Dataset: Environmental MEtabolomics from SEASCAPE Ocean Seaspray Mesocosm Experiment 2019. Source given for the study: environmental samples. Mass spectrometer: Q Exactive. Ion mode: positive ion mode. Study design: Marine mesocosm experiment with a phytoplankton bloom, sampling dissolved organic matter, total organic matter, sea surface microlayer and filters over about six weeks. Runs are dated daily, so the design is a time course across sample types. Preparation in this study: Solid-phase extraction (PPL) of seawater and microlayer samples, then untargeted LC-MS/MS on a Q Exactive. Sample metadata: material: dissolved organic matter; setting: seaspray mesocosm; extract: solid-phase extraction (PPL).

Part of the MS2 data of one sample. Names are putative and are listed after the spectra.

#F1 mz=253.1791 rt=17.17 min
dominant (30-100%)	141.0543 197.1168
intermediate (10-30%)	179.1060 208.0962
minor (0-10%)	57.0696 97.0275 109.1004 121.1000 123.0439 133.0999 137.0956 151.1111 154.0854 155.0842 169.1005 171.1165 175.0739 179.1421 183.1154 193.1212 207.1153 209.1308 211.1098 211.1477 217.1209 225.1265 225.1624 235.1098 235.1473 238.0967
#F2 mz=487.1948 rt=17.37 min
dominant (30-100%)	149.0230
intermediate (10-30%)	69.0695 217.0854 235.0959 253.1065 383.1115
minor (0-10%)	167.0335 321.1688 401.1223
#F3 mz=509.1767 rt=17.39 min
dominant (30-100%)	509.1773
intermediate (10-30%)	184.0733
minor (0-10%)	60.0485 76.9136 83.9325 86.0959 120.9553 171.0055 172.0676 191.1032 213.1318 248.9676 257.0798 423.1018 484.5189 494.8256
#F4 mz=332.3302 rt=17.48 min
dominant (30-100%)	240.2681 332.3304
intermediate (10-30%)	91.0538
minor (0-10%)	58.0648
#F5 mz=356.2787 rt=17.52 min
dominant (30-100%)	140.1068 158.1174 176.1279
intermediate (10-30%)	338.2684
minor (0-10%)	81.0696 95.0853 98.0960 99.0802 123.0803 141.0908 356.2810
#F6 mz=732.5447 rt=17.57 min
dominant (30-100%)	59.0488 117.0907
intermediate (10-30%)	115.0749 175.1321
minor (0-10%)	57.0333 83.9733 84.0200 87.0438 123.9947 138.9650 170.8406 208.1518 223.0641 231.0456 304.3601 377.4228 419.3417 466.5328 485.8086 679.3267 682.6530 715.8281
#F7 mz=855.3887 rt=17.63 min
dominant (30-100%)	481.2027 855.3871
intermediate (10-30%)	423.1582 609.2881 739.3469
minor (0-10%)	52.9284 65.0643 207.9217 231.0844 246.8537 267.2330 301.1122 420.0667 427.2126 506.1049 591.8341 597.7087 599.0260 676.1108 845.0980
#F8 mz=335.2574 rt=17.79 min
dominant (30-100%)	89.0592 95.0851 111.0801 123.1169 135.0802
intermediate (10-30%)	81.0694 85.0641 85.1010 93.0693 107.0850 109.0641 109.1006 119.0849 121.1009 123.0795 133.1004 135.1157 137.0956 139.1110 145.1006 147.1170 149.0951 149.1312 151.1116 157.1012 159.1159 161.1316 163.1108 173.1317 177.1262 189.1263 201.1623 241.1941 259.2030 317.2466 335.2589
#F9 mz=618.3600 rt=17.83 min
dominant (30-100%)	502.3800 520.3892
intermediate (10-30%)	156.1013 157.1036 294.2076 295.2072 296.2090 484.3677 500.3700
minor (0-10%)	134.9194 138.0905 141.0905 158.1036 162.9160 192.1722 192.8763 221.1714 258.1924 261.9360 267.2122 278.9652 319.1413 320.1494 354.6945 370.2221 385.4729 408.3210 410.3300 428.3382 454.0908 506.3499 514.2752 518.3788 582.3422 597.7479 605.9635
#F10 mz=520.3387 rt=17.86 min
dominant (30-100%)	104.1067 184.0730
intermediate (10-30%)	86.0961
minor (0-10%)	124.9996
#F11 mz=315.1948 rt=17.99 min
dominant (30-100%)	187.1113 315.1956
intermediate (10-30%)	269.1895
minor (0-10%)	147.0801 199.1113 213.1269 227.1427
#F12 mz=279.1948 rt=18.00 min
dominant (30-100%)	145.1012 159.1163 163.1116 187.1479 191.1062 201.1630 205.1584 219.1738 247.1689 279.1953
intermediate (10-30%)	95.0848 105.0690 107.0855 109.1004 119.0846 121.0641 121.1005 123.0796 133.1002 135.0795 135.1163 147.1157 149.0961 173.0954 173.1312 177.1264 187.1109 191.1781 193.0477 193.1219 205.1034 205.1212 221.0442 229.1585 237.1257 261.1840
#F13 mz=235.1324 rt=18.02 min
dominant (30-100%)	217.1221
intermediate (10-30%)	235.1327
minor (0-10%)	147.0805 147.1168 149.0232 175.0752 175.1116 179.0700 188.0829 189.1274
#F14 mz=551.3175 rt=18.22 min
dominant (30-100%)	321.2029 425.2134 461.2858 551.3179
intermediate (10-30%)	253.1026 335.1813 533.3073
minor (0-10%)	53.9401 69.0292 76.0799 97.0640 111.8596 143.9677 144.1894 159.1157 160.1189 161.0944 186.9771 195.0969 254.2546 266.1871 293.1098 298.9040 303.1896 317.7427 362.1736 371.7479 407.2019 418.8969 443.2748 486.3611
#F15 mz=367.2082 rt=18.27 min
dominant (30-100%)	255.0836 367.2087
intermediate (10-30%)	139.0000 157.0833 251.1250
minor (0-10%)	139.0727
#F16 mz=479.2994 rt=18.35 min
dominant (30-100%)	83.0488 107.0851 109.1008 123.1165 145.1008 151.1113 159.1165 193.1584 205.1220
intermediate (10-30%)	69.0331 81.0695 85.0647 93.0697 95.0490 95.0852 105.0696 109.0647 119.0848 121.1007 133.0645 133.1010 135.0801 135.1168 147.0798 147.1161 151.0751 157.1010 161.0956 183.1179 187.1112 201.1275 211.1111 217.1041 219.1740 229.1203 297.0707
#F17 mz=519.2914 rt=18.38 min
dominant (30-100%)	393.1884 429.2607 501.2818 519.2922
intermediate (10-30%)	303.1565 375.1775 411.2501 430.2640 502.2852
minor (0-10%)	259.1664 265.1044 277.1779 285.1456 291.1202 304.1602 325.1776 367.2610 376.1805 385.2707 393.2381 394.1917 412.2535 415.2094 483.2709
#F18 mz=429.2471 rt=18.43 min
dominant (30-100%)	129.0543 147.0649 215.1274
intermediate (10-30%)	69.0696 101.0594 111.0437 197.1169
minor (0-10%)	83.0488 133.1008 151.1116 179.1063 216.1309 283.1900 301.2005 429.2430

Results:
F1 (253.1791): Ion C15H25O3+, likely [M+H]+ of C15H24O3; structure open.
Annotated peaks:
  197.1168 C11H17O3+ (loss of C4H8)
  179.1421 C12H19O+ (loss of C3H6O2)
  179.1060 C11H15O2+ (loss of C4H10O)
  151.1111 C10H15O+ (loss of C5H10O2)
  141.0543 C7H9O3+ (loss of C8H16)
  123.0439 C7H7O2+ (loss of C8H18O)
F2 (487.1948): Ion formula C26H31O9+; adduct and structure open.
Annotated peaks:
  401.1223 C21H21O8+ (loss of C5H10O)
  383.1115 C21H19O7+ (loss of C5H12O2)
  321.1688 C18H25O5+ (loss of C8H6O4)
  253.1065 C13H17O5+
  235.0959 C13H15O4+
  217.0854 C13H13O3+
  167.0335 C8H7O4+
  149.0230 C8H5O3+
  69.0695 C5H9+
F3 (509.1767): Not annotated.
F4 (332.3302): Benzyl-dimethyl-tetradecylammonium, CCCCCCCCCCCCCC[N+](C)(C)Cc1ccccc1 or a close isomer (C23H42N, [M]+). Class: Benzene and substituted derivatives.
Annotated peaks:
  332.3304 precursor
  240.2681 C16H34N+ (loss of C7H8)
  91.0538 C7H7+
  58.0648 C3H8N+
Structure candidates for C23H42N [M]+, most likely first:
  Benzyl-dimethyl-tetradecylammonium, CCCCCCCCCCCCCC[N+](C)(C)Cc1ccccc1 97%
  not listed 3%
F5 (356.2787): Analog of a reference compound (CC(C)CC1NC(=O)CCCCCCCC(C)OC(=O)CC1O); mass difference +28.0313, +C2H4. Likely C20H37NO4, observed as [M+H]+. Treat the relationship as a lead only.
Annotated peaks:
  356.2810 precursor
  338.2684 C20H36NO3+ (loss of H2O)
  176.1279 C8H18NO3+ (loss of C12H20O)
  158.1174 C8H16NO2+ (loss of C12H22O2)
  140.1068 C8H14NO+
  123.0803 C8H11O+
F6 (732.5447): C36H74O13, seen as [M+NH4]+; assigned to PPG (12), CC(O)COC(C)COC(C)COC(C)COC(C)COC(C)COC(C)COC(C)COC(C)COC(C)COC(C)COC(C)CO. Class: Organooxygen compounds.
Annotated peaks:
  466.5328 C32H68N+
  175.1321 C9H19O3+
  117.0907 C6H13O2+
  115.0749 C6H11O2+
  87.0438 C4H7O2+
  59.0488 C3H7O+
  57.0333 C3H5O+
Structure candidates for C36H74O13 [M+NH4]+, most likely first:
  PPG (12), CC(O)COC(C)COC(C)COC(C)COC(C)COC(C)COC(C)COC(C)COC(C)COC(C)COC(C)COC(C)CO 91%
  not listed 9%
F7 (855.3887): Unassigned.
F8 (335.2574): Ion formula C21H35O3+; adduct and structure open.
Annotated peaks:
  335.2589 precursor
  317.2466 C21H33O2+ (loss of H2O)
  241.1941 C18H25+ (loss of C3H10O3)
  201.1623 C15H21+ (loss of C6H14O3)
  189.1263 C13H17O+ (loss of C8H18O2)
  177.1262 C12H17O+ (loss of C9H18O2)
  173.1317 C13H17+ (loss of C8H18O3)
  163.1108 C11H15O+ (loss of C10H20O2)
  161.1316 C12H17+ (loss of C9H18O3)
  159.1159 C12H15+ (loss of C9H20O3)
  157.1012 C12H13+ (loss of C9H22O3)
  151.1116 C10H15O+ (loss of C11H20O2)
  149.1312 C11H17+ (loss of C10H18O3)
  149.0951 C10H13O+ (loss of C11H22O2)
  147.1170 C11H15+ (loss of C10H20O3)
  145.1006 C11H13+ (loss of C10H22O3)
  139.1110 C9H15O+ (loss of C12H20O2)
  137.0956 C9H13O+ (loss of C12H22O2)
  135.1157 C10H15+
  135.0802 C9H11O+
  133.1004 C10H13+
  123.1169 C9H15+
  123.0795 C8H11O+
  121.1009 C9H13+
  119.0849 C9H11+
  111.0801 C7H11O+
  109.1006 C8H13+
  109.0641 C7H9O+
  107.0850 C8H11+
  95.0851 C7H11+
  93.0693 C7H9+
  85.1010 C6H13+
  85.0641 C5H9O+
  81.0694 C6H9+
F9 (618.3600): No confident match or formula.
F10 (520.3387): LPC 18:2, C26H50NO7P, [M+H]+; lysophosphatidylcholine by its class-specific fragments.
Annotated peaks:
  184.0730 C5H15NO4P+
  124.9996 C2H6O4P+
  104.1067 C5H14NO+
  86.0961 C5H12N+
F11 (315.1948): [M+H]+ of 1,4a-dimethyl-9-oxo-7-propan-2-yl-3,4,10,10a-tetrahydro-2H-phenanthrene-1-carboxylic acid (C20H26O3); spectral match. CC(C)c1ccc2c(c1)C(=O)CC1C(C)(C(=O)O)CCCC21C. Class: Prenol lipids.
Annotated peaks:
  315.1956 precursor
  269.1895 C19H25O+ (loss of CH2O2)
  227.1427 C16H19O+ (loss of C4H8O2)
  213.1269 C15H17O+ (loss of C5H10O2)
  199.1113 C14H15O+ (loss of C6H12O2)
  187.1113 C13H15O+ (loss of C7H12O2)
  147.0801 C10H11O+ (loss of C10H16O2)
F12 (279.1948): Ion formula C17H27O3+; adduct and structure open.
Annotated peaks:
  279.1953 precursor
  261.1840 C17H25O2+ (loss of H2O)
  247.1689 C16H23O2+ (loss of CH4O)
  229.1585 C16H21O+ (loss of CH6O2)
  219.1738 C15H23O+ (loss of C2H4O2)
  205.1584 C14H21O+ (loss of C3H6O2)
  205.1212 C13H17O2+ (loss of C4H10O)
  201.1630 C15H21+ (loss of C2H6O3)
  193.1219 C12H17O2+ (loss of C5H10O)
  191.1781 C14H23+ (loss of C3H4O3)
  191.1062 C12H15O2+ (loss of C5H12O)
  187.1479 C14H19+ (loss of C3H8O3)
  177.1264 C12H17O+ (loss of C5H10O2)
  173.1312 C13H17+ (loss of C4H10O3)
  163.1116 C11H15O+ (loss of C6H12O2)
  159.1163 C12H15+ (loss of C5H12O3)
  149.0961 C10H13O+ (loss of C7H14O2)
  147.1157 C11H15+ (loss of C6H12O3)
  145.1012 C11H13+ (loss of C6H14O3)
  135.1163 C10H15+ (loss of C7H12O3)
  135.0795 C9H11O+ (loss of C8H16O2)
  133.1002 C10H13+ (loss of C7H14O3)
  123.0796 C8H11O+ (loss of C9H16O2)
  121.1005 C9H13+ (loss of C8H14O3)
  121.0641 C8H9O+ (loss of C9H18O2)
  119.0846 C9H11+ (loss of C8H16O3)
  109.1004 C8H13+ (loss of C9H14O3)
  107.0855 C8H11+ (loss of C9H16O3)
  105.0690 C8H9+ (loss of C9H18O3)
  95.0848 C7H11+ (loss of C10H16O3)
F13 (235.1324): Ion C14H19O3+, likely [M+H]+ of C14H18O3; structure open.
Annotated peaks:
  235.1327 precursor
  217.1221 C14H17O2+ (loss of H2O)
  189.1274 C13H17O+ (loss of CH2O2)
  179.0700 C10H11O3+ (loss of C4H8)
  175.1116 C12H15O+ (loss of C2H4O2)
  175.0752 C11H11O2+ (loss of C3H8O)
  149.0232 C8H5O3+ (loss of C6H14)
  147.0805 C10H11O+ (loss of C4H8O2)
F14 (551.3175): Ion C28H48NaO9+, likely [M+Na]+ of C28H48O9; structure open.
Annotated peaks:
  551.3179 precursor
  533.3073 C28H46NaO8+ (loss of H2O)
  461.2858 C25H42NaO6+ (loss of C3H6O3)
  443.2748 C25H40NaO5+ (loss of C3H8O4)
  425.2134 C20H34NaO8+ (loss of C8H14O)
  407.2019 C20H32NaO7+ (loss of C8H16O2)
  335.1813 C17H28NaO5+
  321.2029 C17H30NaO4+
  159.1157 C12H15+
  97.0640 C6H9O+
F15 (367.2082): Ion C18H32NaO6+, likely [M+Na]+ of C18H32O6; structure open.
Annotated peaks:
  367.2087 precursor
  255.0836 C10H16NaO6+ (loss of C8H16)
  251.1250 C12H20NaO4+ (loss of C6H12O2)
  157.0833 C6H14NaO3+
  139.0727 C6H12NaO2+
  139.0000 C4H4NaO4+
F16 (479.2994): Ion formula C27H43O7+; adduct and structure open.
Annotated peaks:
  219.1740 C15H23O+
  211.1111 C15H15O+
  205.1220 C13H17O2+
  201.1275 C14H17O+
  193.1584 C13H21O+
  187.1112 C13H15O+
  161.0956 C11H13O+
  159.1165 C12H15+
  157.1010 C12H13+
  151.1113 C10H15O+
  151.0751 C9H11O2+
  147.1161 C11H15+
  147.0798 C10H11O+
  145.1008 C11H13+
  135.1168 C10H15+
  135.0801 C9H11O+
  133.1010 C10H13+
  133.0645 C9H9O+
  123.1165 C9H15+
  121.1007 C9H13+
  119.0848 C9H11+
  109.1008 C8H13+
  109.0647 C7H9O+
  107.0851 C8H11+
  105.0696 C8H9+
  95.0852 C7H11+
  95.0490 C6H7O+
  93.0697 C7H9+
  85.0647 C5H9O+
  83.0488 C5H7O+
  81.0695 C6H9+
  69.0331 C4H5O+
F17 (519.2914): Ion C27H44NaO8+, likely [M+Na]+ of C27H44O8; structure open.
Annotated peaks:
  519.2922 precursor
  501.2818 C27H42NaO7+ (loss of H2O)
  385.2707 C23H38NaO3+ (loss of C4H6O5)
  375.1775 C19H28NaO6+ (loss of C8H16O2)
  325.1776 C19H26NaO3+ (loss of C8H18O5)
  303.1565 C16H24NaO4+
  291.1202 C14H20NaO5+
  285.1456 C16H22NaO3+
  265.1044 C12H18NaO5+
  259.1664 C15H24NaO2+
F18 (429.2471): Ion formula C22H37O8+; adduct and structure open.
Annotated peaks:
  429.2430 precursor
  301.2005 C16H29O5+ (loss of C6H8O3)
  283.1900 C16H27O4+ (loss of C6H10O4)
  215.1274 C11H19O4+
  197.1169 C11H17O3+
  179.1063 C11H15O2+
  151.1116 C10H15O+
  147.0649 C6H11O4+
  129.0543 C6H9O3+
  111.0437 C6H7O2+
  101.0594 C5H9O2+
  83.0488 C5H7O+
  69.0696 C5H9+
